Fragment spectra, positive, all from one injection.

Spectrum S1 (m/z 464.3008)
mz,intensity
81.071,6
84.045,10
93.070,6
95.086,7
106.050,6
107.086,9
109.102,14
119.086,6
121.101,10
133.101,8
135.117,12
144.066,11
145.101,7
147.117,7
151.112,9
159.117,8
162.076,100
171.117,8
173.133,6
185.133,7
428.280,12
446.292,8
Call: Ion formula C26H42NO6+; adduct and structure open. Eluted at 9.5 min.
Assigned peaks: m/z 81.071 C6H9+; m/z 84.045 C4H6NO+; m/z 93.070 C7H9+; m/z 95.086 C7H11+; m/z 106.050 C3H8NO3+; m/z 107.086 C8H11+; m/z 109.102 C8H13+; m/z 119.086 C9H11+; m/z 121.101 C9H13+; m/z 135.117 C10H15+; m/z 144.066 C6H10NO3+; m/z 147.117 C11H15+; m/z 151.112 C10H15O+; m/z 159.117 C12H15+; m/z 162.076 C6H12NO4+; m/z 171.117 C13H15+; m/z 173.133 C13H17+; m/z 185.133 C14H17+; m/z 428.280 C26H38NO4+; m/z 446.292 C26H40NO5+

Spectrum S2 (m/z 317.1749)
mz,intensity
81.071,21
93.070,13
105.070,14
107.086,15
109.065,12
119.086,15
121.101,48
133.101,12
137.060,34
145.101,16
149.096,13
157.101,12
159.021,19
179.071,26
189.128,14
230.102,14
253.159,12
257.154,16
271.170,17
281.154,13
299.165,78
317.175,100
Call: Ion formula C19H25O4+; adduct and structure open. Eluted at 9.4 min.
Assigned peaks: m/z 81.071 C6H9+; m/z 93.070 C7H9+; m/z 105.070 C8H9+; m/z 107.086 C8H11+; m/z 109.065 C7H9O+; m/z 119.086 C9H11+; m/z 121.101 C9H13+; m/z 137.060 C8H9O2+; m/z 149.096 C10H13O+; m/z 157.101 C12H13+; m/z 179.071 C10H11O3+; m/z 189.128 C13H17O+; m/z 253.159 C18H21O+; m/z 257.154 C17H21O2+; m/z 271.170 C18H23O2+; m/z 281.154 C19H21O2+; m/z 299.165 C19H23O3+; m/z 317.175 precursor

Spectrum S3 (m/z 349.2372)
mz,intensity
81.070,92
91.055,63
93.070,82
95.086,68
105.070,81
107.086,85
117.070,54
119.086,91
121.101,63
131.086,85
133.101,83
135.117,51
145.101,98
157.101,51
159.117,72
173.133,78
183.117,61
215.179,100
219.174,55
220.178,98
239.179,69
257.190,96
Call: Ion formula C21H33O4+; adduct and structure open. Eluted at 9.7 min.
Assigned peaks: m/z 81.070 C6H9+; m/z 91.055 C7H7+; m/z 93.070 C7H9+; m/z 95.086 C7H11+; m/z 105.070 C8H9+; m/z 107.086 C8H11+; m/z 117.070 C9H9+; m/z 119.086 C9H11+; m/z 121.101 C9H13+; m/z 131.086 C10H11+; m/z 135.117 C10H15+; m/z 157.101 C12H13+; m/z 159.117 C12H15+; m/z 173.133 C13H17+; m/z 183.117 C14H15+; m/z 215.179 C16H23+; m/z 219.174 C15H23O+; m/z 239.179 C18H23+; m/z 257.190 C18H25O+

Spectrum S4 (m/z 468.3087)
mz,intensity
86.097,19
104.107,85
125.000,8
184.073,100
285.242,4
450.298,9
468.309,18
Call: LPC 14:0, C22H46NO7P, [M+H]+; lysophosphatidylcholine by its class-specific fragments. The spectrum gives chain length, not branching or attachment site. Eluted at 9.7 min.
Assigned peaks: m/z 86.097 C5H12N+; m/z 104.107 C5H14NO+; m/z 125.000 C2H6O4P+; m/z 184.073 C5H15NO4P+; m/z 450.298 C22H45NO6P+; m/z 468.309 precursor

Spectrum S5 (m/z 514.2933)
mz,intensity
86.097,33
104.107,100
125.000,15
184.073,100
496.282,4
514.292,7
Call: Lipid: LPC 18:5 (C26H44NO7P, [M+H]+). Eluted at 9.4 min.
Assigned peaks: m/z 86.097 C5H12N+; m/z 104.107 C5H14NO+; m/z 125.000 C2H6O4P+; m/z 184.073 C5H15NO4P+; m/z 514.292 precursor

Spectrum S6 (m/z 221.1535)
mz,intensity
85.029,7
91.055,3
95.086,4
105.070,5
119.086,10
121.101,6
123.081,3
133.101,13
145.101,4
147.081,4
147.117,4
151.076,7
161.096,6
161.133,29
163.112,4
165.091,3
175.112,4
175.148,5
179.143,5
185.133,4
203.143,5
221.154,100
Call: Ion formula C14H21O2+; adduct and structure open. Eluted at 9.6 min.
Assigned peaks: m/z 85.029 C4H5O2+; m/z 91.055 C7H7+; m/z 95.086 C7H11+; m/z 105.070 C8H9+; m/z 119.086 C9H11+; m/z 121.101 C9H13+; m/z 123.081 C8H11O+; m/z 147.081 C10H11O+; m/z 147.117 C11H15+; m/z 151.076 C9H11O2+; m/z 161.096 C11H13O+; m/z 161.133 C12H17+; m/z 163.112 C11H15O+; m/z 165.091 C10H13O2+; m/z 175.112 C12H15O+; m/z 175.148 C13H19+; m/z 179.143 C12H19O+; m/z 185.133 C14H17+; m/z 203.143 C14H19O+; m/z 221.154 precursor

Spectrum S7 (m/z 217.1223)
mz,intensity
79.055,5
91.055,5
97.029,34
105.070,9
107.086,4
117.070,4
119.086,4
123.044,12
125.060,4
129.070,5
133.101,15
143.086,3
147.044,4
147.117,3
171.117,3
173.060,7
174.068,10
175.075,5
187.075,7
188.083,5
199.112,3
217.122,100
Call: Ion formula C14H17O2+; adduct and structure open. Eluted at 9.7 min.
Assigned peaks: m/z 79.055 C6H7+; m/z 91.055 C7H7+; m/z 97.029 C5H5O2+; m/z 105.070 C8H9+; m/z 107.086 C8H11+; m/z 117.070 C9H9+; m/z 119.086 C9H11+; m/z 123.044 C7H7O2+; m/z 125.060 C7H9O2+; m/z 129.070 C10H9+; m/z 143.086 C11H11+; m/z 147.044 C9H7O2+; m/z 147.117 C11H15+; m/z 171.117 C13H15+; m/z 173.060 C11H9O2+; m/z 174.068 C11H10O2+•; m/z 175.075 C11H11O2+; m/z 187.075 C12H11O2+; m/z 188.083 C12H12O2+•; m/z 199.112 C14H15O+; m/z 217.122 precursor

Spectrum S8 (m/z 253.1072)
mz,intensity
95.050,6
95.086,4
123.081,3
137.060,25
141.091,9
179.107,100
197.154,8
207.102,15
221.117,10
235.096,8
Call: Ion formula C13H17O5+; adduct and structure open. Eluted at 9.6 min.
Assigned peaks: m/z 95.050 C6H7O+; m/z 137.060 C8H9O2+; m/z 141.091 C8H13O2+; m/z 179.107 C11H15O2+; m/z 207.102 C12H15O3+; m/z 235.096 C13H15O4+

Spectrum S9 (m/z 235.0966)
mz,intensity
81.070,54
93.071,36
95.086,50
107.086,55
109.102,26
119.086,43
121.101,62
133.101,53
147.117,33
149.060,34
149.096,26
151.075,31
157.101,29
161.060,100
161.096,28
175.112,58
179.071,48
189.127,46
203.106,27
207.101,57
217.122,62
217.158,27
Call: Ion formula C13H15O4+; adduct and structure open. Eluted at 9.6 min.
Assigned peaks: m/z 81.070 C6H9+; m/z 93.071 C7H9+; m/z 95.086 C7H11+; m/z 107.086 C8H11+; m/z 119.086 C9H11+; m/z 121.101 C9H13+; m/z 147.117 C11H15+; m/z 149.060 C9H9O2+; m/z 149.096 C10H13O+; m/z 151.075 C9H11O2+; m/z 157.101 C12H13+; m/z 161.060 C10H9O2+; m/z 161.096 C11H13O+; m/z 179.071 C10H11O3+; m/z 207.101 C12H15O3+

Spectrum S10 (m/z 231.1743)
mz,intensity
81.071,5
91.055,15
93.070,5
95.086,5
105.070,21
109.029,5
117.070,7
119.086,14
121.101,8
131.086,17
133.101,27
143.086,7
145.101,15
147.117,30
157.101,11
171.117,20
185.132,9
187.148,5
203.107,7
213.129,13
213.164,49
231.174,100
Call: Ion formula C16H23O+; adduct and structure open. Eluted at 9.3 min.
Assigned peaks: m/z 81.071 C6H9+; m/z 91.055 C7H7+; m/z 93.070 C7H9+; m/z 95.086 C7H11+; m/z 105.070 C8H9+; m/z 117.070 C9H9+; m/z 119.086 C9H11+; m/z 121.101 C9H13+; m/z 131.086 C10H11+; m/z 143.086 C11H11+; m/z 147.117 C11H15+; m/z 157.101 C12H13+; m/z 171.117 C13H15+; m/z 185.132 C14H17+; m/z 187.148 C14H19+; m/z 213.164 C16H21+; m/z 231.174 precursor

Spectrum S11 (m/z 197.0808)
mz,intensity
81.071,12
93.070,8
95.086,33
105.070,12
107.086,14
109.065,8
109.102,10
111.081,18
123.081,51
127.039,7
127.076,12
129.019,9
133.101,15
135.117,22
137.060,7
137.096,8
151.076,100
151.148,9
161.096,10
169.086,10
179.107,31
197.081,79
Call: Ion formula C10H13O4+; adduct and structure open. Eluted at 9.7 min.
Assigned peaks: m/z 81.071 C6H9+; m/z 93.070 C7H9+; m/z 95.086 C7H11+; m/z 105.070 C8H9+; m/z 107.086 C8H11+; m/z 109.065 C7H9O+; m/z 109.102 C8H13+; m/z 111.081 C7H11O+; m/z 123.081 C8H11O+; m/z 127.039 C6H7O3+; m/z 127.076 C7H11O2+; m/z 129.019 C5H5O4+; m/z 137.060 C8H9O2+; m/z 151.076 C9H11O2+; m/z 169.086 C9H13O3+; m/z 197.081 precursor

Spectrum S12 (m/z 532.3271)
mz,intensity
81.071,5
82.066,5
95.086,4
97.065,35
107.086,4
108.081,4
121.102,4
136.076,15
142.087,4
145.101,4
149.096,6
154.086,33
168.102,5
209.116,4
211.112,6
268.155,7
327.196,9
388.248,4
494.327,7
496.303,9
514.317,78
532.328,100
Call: Ion C30H46NO7+, likely [M+H]+ of C30H45NO7; structure open. Eluted at 9.5 min.
Assigned peaks: m/z 81.071 C6H9+; m/z 82.066 C5H8N+; m/z 95.086 C7H11+; m/z 97.065 C6H9O+; m/z 107.086 C8H11+; m/z 108.081 C7H10N+; m/z 121.102 C9H13+; m/z 136.076 C8H10NO+; m/z 142.087 C7H12NO2+; m/z 149.096 C10H13O+; m/z 154.086 C8H12NO2+; m/z 168.102 C9H14NO2+; m/z 211.112 C15H15O+; m/z 268.155 C14H22NO4+; m/z 327.196 C21H27O3+; m/z 514.317 C30H44NO6+; m/z 532.328 precursor

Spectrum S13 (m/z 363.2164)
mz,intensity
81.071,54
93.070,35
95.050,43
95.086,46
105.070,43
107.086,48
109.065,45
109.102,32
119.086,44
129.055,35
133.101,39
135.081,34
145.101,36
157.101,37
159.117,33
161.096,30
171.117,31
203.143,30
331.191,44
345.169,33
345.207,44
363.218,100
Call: Ion formula C21H31O5+; adduct and structure open. Eluted at 9.3 min.
Assigned peaks: m/z 81.071 C6H9+; m/z 93.070 C7H9+; m/z 95.050 C6H7O+; m/z 95.086 C7H11+; m/z 105.070 C8H9+; m/z 107.086 C8H11+; m/z 109.065 C7H9O+; m/z 109.102 C8H13+; m/z 119.086 C9H11+; m/z 129.055 C6H9O3+; m/z 135.081 C9H11O+; m/z 157.101 C12H13+; m/z 159.117 C12H15+; m/z 161.096 C11H13O+; m/z 171.117 C13H15+; m/z 203.143 C14H19O+; m/z 331.191 C20H27O4+; m/z 345.207 C21H29O4+; m/z 363.218 precursor

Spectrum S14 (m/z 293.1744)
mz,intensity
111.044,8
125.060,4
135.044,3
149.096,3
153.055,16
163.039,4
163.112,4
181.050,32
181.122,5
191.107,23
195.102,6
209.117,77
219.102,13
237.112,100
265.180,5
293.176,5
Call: Ion formula C17H25O4+; adduct and structure open. Eluted at 9.2 min.
Assigned peaks: m/z 111.044 C6H7O2+; m/z 153.055 C8H9O3+; m/z 163.039 C9H7O3+; m/z 163.112 C11H15O+; m/z 181.050 C9H9O4+; m/z 181.122 C11H17O2+; m/z 191.107 C12H15O2+; m/z 195.102 C11H15O3+; m/z 209.117 C12H17O3+; m/z 219.102 C13H15O3+; m/z 237.112 C13H17O4+; m/z 265.180 C16H25O3+; m/z 293.176 precursor

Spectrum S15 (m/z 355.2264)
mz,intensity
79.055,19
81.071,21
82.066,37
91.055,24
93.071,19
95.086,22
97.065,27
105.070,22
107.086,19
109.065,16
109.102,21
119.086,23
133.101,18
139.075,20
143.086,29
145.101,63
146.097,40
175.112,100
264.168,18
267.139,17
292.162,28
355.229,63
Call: Ion formula C23H31O3+; adduct and structure open. Eluted at 9.3 min.
Assigned peaks: m/z 79.055 C6H7+; m/z 81.071 C6H9+; m/z 91.055 C7H7+; m/z 93.071 C7H9+; m/z 95.086 C7H11+; m/z 97.065 C6H9O+; m/z 105.070 C8H9+; m/z 107.086 C8H11+; m/z 109.065 C7H9O+; m/z 109.102 C8H13+; m/z 119.086 C9H11+; m/z 139.075 C8H11O2+; m/z 143.086 C11H11+; m/z 175.112 C12H15O+; m/z 267.139 C18H19O2+; m/z 355.229 precursor

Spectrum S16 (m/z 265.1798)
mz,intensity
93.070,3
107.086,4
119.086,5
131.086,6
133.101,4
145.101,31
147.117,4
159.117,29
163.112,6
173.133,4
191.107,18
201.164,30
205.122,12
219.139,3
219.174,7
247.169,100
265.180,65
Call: Ion C16H25O3+, likely [M+H]+ of C16H24O3; structure open. Eluted at 9.5 min.
Assigned peaks: m/z 119.086 C9H11+; m/z 131.086 C10H11+; m/z 159.117 C12H15+; m/z 163.112 C11H15O+; m/z 173.133 C13H17+; m/z 191.107 C12H15O2+; m/z 201.164 C15H21+; m/z 205.122 C13H17O2+; m/z 219.174 C15H23O+; m/z 247.169 C16H23O2+; m/z 265.180 precursor

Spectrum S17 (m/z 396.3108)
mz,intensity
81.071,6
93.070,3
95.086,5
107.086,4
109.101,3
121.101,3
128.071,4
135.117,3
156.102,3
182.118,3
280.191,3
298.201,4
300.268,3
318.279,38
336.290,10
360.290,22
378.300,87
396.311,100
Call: Ion formula C23H42NO4+; adduct and structure open. Eluted at 9.6 min.
Assigned peaks: m/z 81.071 C6H9+; m/z 95.086 C7H11+; m/z 107.086 C8H11+; m/z 128.071 C6H10NO2+; m/z 318.279 C21H36NO+; m/z 360.290 C23H38NO2+; m/z 378.300 C23H40NO3+; m/z 396.311 precursor

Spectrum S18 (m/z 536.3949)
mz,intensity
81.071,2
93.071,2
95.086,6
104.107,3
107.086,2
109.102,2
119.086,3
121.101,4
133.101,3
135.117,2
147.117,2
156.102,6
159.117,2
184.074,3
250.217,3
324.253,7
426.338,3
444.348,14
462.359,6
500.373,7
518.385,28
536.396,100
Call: Ion formula C31H54NO6+; adduct and structure open. Eluted at 9.4 min.
Assigned peaks: m/z 81.071 C6H9+; m/z 93.071 C7H9+; m/z 95.086 C7H11+; m/z 104.107 C5H14NO+; m/z 107.086 C8H11+; m/z 109.102 C8H13+; m/z 119.086 C9H11+; m/z 121.101 C9H13+; m/z 135.117 C10H15+; m/z 147.117 C11H15+; m/z 156.102 C8H14NO2+; m/z 159.117 C12H15+; m/z 184.074 C9H12O4+•; m/z 250.217 C16H28NO+; m/z 324.253 C19H34NO3+; m/z 426.338 C28H44NO2+; m/z 444.348 C28H46NO3+; m/z 462.359 C28H48NO4+; m/z 500.373 C31H50NO4+; m/z 518.385 C31H52NO5+; m/z 536.396 precursor

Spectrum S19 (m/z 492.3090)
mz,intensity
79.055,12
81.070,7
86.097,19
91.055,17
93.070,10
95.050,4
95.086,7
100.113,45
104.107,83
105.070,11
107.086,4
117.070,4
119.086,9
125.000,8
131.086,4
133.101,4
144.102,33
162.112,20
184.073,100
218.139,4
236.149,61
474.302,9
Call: Lipid: LPC 16:2 (C24H46NO7P, [M+H]+). Double-bond position and branching are not determined. Eluted at 9.5 min.
Assigned peaks: m/z 79.055 C6H7+; m/z 81.070 C6H9+; m/z 86.097 C5H12N+; m/z 91.055 C7H7+; m/z 93.070 C7H9+; m/z 95.050 C6H7O+; m/z 95.086 C7H11+; m/z 100.113 C6H14N+; m/z 104.107 C5H14NO+; m/z 105.070 C8H9+; m/z 117.070 C9H9+; m/z 119.086 C9H11+; m/z 125.000 C2H6O4P+; m/z 131.086 C10H11+; m/z 144.102 C7H14NO2+; m/z 162.112 C7H16NO3+; m/z 184.073 C5H15NO4P+; m/z 218.139 C10H20NO4+

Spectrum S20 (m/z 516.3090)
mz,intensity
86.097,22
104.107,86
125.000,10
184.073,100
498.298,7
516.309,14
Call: Level 3: LPC 18:4 | C26H46NO7P | [M+H]+. The chain is known only by its carbons and double bonds. Eluted at 9.5 min.
Assigned peaks: m/z 86.097 C5H12N+; m/z 104.107 C5H14NO+; m/z 125.000 C2H6O4P+; m/z 184.073 C5H15NO4P+; m/z 498.298 C26H45NO6P+; m/z 516.309 precursor

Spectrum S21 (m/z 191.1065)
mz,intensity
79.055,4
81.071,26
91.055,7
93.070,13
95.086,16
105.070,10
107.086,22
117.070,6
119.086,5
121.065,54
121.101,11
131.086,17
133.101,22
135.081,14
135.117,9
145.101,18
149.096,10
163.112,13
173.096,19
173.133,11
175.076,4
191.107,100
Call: Ion formula C12H15O2+; adduct and structure open. Eluted at 9.2 min.
Assigned peaks: m/z 79.055 C6H7+; m/z 81.071 C6H9+; m/z 91.055 C7H7+; m/z 93.070 C7H9+; m/z 95.086 C7H11+; m/z 105.070 C8H9+; m/z 107.086 C8H11+; m/z 117.070 C9H9+; m/z 119.086 C9H11+; m/z 121.065 C8H9O+; m/z 121.101 C9H13+; m/z 131.086 C10H11+; m/z 135.081 C9H11O+; m/z 135.117 C10H15+; m/z 149.096 C10H13O+; m/z 163.112 C11H15O+; m/z 173.096 C12H13O+; m/z 175.076 C11H11O2+; m/z 191.107 precursor

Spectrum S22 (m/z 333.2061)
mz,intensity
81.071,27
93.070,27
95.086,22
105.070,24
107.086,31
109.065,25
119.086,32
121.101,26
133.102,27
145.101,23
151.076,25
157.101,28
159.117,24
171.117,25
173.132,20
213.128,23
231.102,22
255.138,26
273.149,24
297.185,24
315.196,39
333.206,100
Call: Ion formula C20H29O4+; adduct and structure open. Eluted at 9.4 min.
Assigned peaks: m/z 81.071 C6H9+; m/z 93.070 C7H9+; m/z 95.086 C7H11+; m/z 105.070 C8H9+; m/z 107.086 C8H11+; m/z 109.065 C7H9O+; m/z 119.086 C9H11+; m/z 121.101 C9H13+; m/z 151.076 C9H11O2+; m/z 157.101 C12H13+; m/z 159.117 C12H15+; m/z 171.117 C13H15+; m/z 173.132 C13H17+; m/z 213.128 C15H17O+; m/z 231.102 C14H15O3+; m/z 255.138 C17H19O2+; m/z 273.149 C17H21O3+; m/z 297.185 C20H25O2+; m/z 315.196 C20H27O3+; m/z 333.206 precursor

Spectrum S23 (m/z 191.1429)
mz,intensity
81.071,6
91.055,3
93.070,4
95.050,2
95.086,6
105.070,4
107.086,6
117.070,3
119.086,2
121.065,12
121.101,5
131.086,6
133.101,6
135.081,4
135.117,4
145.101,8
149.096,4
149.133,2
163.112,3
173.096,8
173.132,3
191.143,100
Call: Ion formula C13H19O+; adduct and structure open. Eluted at 9.2 min.
Assigned peaks: m/z 81.071 C6H9+; m/z 91.055 C7H7+; m/z 93.070 C7H9+; m/z 95.050 C6H7O+; m/z 95.086 C7H11+; m/z 105.070 C8H9+; m/z 107.086 C8H11+; m/z 117.070 C9H9+; m/z 119.086 C9H11+; m/z 121.065 C8H9O+; m/z 121.101 C9H13+; m/z 131.086 C10H11+; m/z 135.081 C9H11O+; m/z 135.117 C10H15+; m/z 149.096 C10H13O+; m/z 149.133 C11H17+; m/z 163.112 C11H15O+; m/z 173.132 C13H17+; m/z 191.143 precursor

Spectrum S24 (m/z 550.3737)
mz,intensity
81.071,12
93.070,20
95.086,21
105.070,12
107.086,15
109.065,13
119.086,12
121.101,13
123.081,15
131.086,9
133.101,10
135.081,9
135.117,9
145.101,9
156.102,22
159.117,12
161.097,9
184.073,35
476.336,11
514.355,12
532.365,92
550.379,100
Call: The ion is best explained as C31H52NO7+. Eluted at 9.3 min.
Assigned peaks: m/z 81.071 C6H9+; m/z 93.070 C7H9+; m/z 95.086 C7H11+; m/z 105.070 C8H9+; m/z 107.086 C8H11+; m/z 109.065 C7H9O+; m/z 119.086 C9H11+; m/z 121.101 C9H13+; m/z 123.081 C8H11O+; m/z 131.086 C10H11+; m/z 135.081 C9H11O+; m/z 135.117 C10H15+; m/z 156.102 C8H14NO2+; m/z 159.117 C12H15+; m/z 161.097 C11H13O+; m/z 184.073 C9H12O4+•; m/z 514.355 C31H48NO5+; m/z 532.365 C31H50NO6+; m/z 550.379 precursor

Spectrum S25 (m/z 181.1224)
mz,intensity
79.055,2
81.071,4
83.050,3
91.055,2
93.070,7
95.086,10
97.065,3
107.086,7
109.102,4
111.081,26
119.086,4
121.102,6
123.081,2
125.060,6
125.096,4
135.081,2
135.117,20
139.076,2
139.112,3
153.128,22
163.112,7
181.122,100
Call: Ion formula C11H17O2+; adduct and structure open. Eluted at 9.4 min.
Assigned peaks: m/z 79.055 C6H7+; m/z 81.071 C6H9+; m/z 83.050 C5H7O+; m/z 91.055 C7H7+; m/z 93.070 C7H9+; m/z 95.086 C7H11+; m/z 97.065 C6H9O+; m/z 107.086 C8H11+; m/z 109.102 C8H13+; m/z 111.081 C7H11O+; m/z 119.086 C9H11+; m/z 121.102 C9H13+; m/z 123.081 C8H11O+; m/z 125.060 C7H9O2+; m/z 125.096 C8H13O+; m/z 135.081 C9H11O+; m/z 135.117 C10H15+; m/z 139.076 C8H11O2+; m/z 139.112 C9H15O+; m/z 153.128 C10H17O+; m/z 163.112 C11H15O+; m/z 181.122 precursor

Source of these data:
Source given for the study: environmental samples
Instrument: Q Exactive
Study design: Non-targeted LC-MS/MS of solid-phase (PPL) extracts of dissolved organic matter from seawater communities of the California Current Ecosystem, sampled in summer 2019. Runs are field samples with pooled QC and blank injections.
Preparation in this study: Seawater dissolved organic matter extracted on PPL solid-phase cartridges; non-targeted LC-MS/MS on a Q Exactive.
Extract: PPL solid-phase extraction
Setting: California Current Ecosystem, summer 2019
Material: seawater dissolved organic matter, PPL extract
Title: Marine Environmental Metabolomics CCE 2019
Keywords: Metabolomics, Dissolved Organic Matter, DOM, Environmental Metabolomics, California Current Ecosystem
